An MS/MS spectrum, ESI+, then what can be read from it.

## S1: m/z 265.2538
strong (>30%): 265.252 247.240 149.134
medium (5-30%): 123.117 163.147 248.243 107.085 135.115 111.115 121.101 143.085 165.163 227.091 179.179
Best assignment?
Composition C18H33O+; not identified further. Confidence 0.99. RT = 618 s.
Assigned peaks: 107.085 = C8H11+; 111.115 = C8H15+; 121.101 = C9H13+; 123.117 = C9H15+; 135.115 = C10H15+; 149.134 = C11H17+; 163.147 = C12H19+; 165.163 = C12H21+; 179.179 = C13H23+; 247.240 = C18H31+; 265.252 = precursor

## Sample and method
Species: Actinomyces sp. XH001
Mass spectrometer: maXis
Preparation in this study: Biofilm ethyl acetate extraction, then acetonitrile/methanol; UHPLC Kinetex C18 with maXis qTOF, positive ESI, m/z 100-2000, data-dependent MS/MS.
This injection: material: biofilm extract
Data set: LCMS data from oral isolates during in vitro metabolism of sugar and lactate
